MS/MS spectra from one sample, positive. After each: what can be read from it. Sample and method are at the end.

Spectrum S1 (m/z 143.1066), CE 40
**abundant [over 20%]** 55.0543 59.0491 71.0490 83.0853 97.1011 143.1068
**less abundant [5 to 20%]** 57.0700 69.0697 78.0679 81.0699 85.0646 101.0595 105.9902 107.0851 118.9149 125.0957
Likely formula C8H14O2 ([M+H]+, ion C8H15O2+). Eluted at 775 s.
Peaks: 55.0543 = C4H7+ loss of C4H8O2; 57.0700 = C4H9+ loss of C4H6O2; 59.0491 = C3H7O+ loss of C5H8O; 69.0697 = C5H9+ loss of C3H6O2; 71.0490 = C4H7O+ loss of C4H8O; 81.0699 = C6H9+ loss of C2H6O2; 83.0853 = C6H11+ loss of C2H4O2; 85.0646 = C5H9O+ loss of C3H6O; 97.1011 = C7H13+ loss of CH2O2; 101.0595 = C5H9O2+ loss of C3H6; 107.0851 = C8H11+ loss of 2 H2O; 125.0957 = C8H13O+ loss of H2O; 143.1068 = C8H15O2+ precursor

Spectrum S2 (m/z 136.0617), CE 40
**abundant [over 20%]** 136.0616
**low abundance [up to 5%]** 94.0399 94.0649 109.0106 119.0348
The ion is C5H6N5+. Likely class: Imidazopyrimidines. Eluted at 774 s.
Peaks: 94.0399 = C4H4N3+ loss of CH2N2; 119.0348 = C5H3N4+ loss of NH3; 136.0616 = C5H6N5+ precursor

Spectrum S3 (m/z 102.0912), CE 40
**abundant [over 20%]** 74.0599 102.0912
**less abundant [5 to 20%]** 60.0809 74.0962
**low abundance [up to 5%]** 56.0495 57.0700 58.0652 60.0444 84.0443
The ion is C5H12NO+. Likely class: Carboxylic acids and derivatives. Eluted at 774 s.
Peaks: 56.0495 = C3H6N+ loss of C2H6O; 57.0700 = C4H9+ loss of CH3NO; 58.0652 = C3H8N+ loss of C2H4O; 60.0444 = C2H6NO+ loss of C3H6; 60.0809 = C3H10N+ loss of C2H2O; 74.0599 = C3H8NO+ loss of C2H4; 74.0962 = C4H12N+ loss of CO; 102.0912 = C5H12NO+ precursor

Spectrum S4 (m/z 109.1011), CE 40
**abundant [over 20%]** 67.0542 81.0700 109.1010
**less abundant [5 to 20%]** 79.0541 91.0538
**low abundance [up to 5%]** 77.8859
The ion is C8H13+. Eluted at 778 s.
Peaks: 67.0542 = C5H7+ loss of C3H6; 79.0541 = C6H7+ loss of C2H6; 81.0700 = C6H9+ loss of C2H4; 109.1010 = C8H13+ precursor

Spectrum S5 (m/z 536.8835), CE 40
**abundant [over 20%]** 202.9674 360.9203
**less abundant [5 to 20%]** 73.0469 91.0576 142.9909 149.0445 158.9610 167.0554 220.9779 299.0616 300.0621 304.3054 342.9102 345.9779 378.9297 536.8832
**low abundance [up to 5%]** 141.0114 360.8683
No confident match or formula. Eluted at 779 s.

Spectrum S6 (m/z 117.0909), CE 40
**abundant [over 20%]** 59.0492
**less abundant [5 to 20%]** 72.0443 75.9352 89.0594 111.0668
The ion is C6H13O2+. Eluted at 774 s.
Peaks: 59.0492 = C3H7O+ loss of C3H6O; 89.0594 = C4H9O2+ loss of C2H4

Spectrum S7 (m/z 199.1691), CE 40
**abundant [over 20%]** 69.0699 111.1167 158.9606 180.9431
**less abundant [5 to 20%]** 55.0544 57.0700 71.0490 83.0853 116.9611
The ion is C12H23O2+. Eluted at 774 s.
Peaks: 55.0544 = C4H7+; 57.0700 = C4H9+; 69.0699 = C5H9+; 71.0490 = C4H7O+; 83.0853 = C6H11+; 111.1167 = C8H15+ loss of C4H8O2

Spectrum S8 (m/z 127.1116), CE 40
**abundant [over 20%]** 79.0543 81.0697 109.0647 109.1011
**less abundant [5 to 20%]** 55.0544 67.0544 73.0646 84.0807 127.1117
Likely formula C8H14O ([M+H]+, ion C8H15O+). Eluted at 775 s.
Peaks: 55.0544 = C4H7+ loss of C4H8O; 67.0544 = C5H7+ loss of C3H8O; 73.0646 = C4H9O+ loss of C4H6; 79.0543 = C6H7+ loss of C2H8O; 81.0697 = C6H9+ loss of C2H6O; 109.1011 = C8H13+ loss of H2O; 127.1117 = C8H15O+ precursor

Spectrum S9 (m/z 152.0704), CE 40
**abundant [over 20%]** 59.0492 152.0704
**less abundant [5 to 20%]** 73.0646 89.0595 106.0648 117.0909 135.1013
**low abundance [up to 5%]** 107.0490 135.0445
The ion is C8H10NO2+. Eluted at 777 s.
Peaks: 59.0492 = C3H7O+ loss of C5H3NO; 106.0648 = C7H8N+ loss of CH2O2; 107.0490 = C7H7O+ loss of CH3NO; 135.0445 = C8H7O2+ loss of NH3; 152.0704 = C8H10NO2+ precursor
Chance of each structure: Norepinephrine, NCC(O)c1ccc(O)c(O)c1 as [M+H-H2O]+ 0.30; Indoline-5,6-diol, Oc1cc2c(cc1O)NCC2 as [M+H]+ 0.07; other 0.63

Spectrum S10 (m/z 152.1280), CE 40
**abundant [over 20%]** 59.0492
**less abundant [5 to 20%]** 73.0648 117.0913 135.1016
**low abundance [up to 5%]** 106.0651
Likely formula C6H14O3 ([M+NH4]+, ion C6H18NO3+). Likely class: Organooxygen compounds. Eluted at 779 s.
Peaks: 59.0492 = C3H7O+ loss of C3H11NO2; 73.0648 = C4H9O+ loss of C2H9NO2; 117.0913 = C6H13O2+ loss of H2O + NH3; 135.1016 = C6H15O3+ loss of NH3

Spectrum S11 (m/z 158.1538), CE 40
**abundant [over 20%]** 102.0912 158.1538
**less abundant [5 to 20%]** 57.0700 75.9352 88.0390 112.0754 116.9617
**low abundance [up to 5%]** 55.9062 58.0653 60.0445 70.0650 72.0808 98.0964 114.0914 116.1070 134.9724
The ion is C9H20NO+. Eluted at 776 s.
Peaks: 57.0700 = C4H9+; 58.0653 = C3H8N+; 60.0445 = C2H6NO+ loss of C7H14; 70.0650 = C4H8N+ loss of C5H12O; 72.0808 = C4H10N+ loss of C5H10O; 98.0964 = C6H12N+ loss of C3H8O; 102.0912 = C5H12NO+ loss of C4H8; 114.0914 = C6H12NO+ loss of C3H8; 116.1070 = C6H14NO+ loss of C3H6; 158.1538 = C9H20NO+ precursor

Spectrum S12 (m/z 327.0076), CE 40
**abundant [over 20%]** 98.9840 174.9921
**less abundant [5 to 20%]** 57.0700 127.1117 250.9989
The ion is C9H19Cl3O4P+. Likely class: Organic phosphoric acids and derivatives. Eluted at 778 s.
Peaks: 57.0700 = C4H9+; 127.1117 = C8H15O+; 250.9989 = C6H14Cl2O4P+ loss of C3H5Cl
Chance of each structure for C9H18Cl3O4P [M+H]+: Tris(1-chloro-2-propyl)phosphate, CC(CCl)OP(=O)(OC(C)CCl)OC(C)CCl 0.28; bis(1-chloropropan-2-yl) 2-chloropropyl phosphate, CC(Cl)COP(=O)(OC(C)CCl)OC(C)CCl 0.05; Tris(2-chloropropyl) phosphate, CC(Cl)COP(=O)(OCC(C)Cl)OCC(C)Cl 0.04; other 0.63

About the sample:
Instrument: Thermo Q Exactive HF-X Orbitrap
Study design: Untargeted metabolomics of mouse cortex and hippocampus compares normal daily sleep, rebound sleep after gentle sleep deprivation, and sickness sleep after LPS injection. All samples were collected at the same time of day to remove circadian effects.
Run details: run type: pooled QC; method: data-dependent MS/MS, positive mode; material: Brain; chromatography: HILIC; SeQuant ZIC- pHILIC (150 x 2.1mm,5um)
Title: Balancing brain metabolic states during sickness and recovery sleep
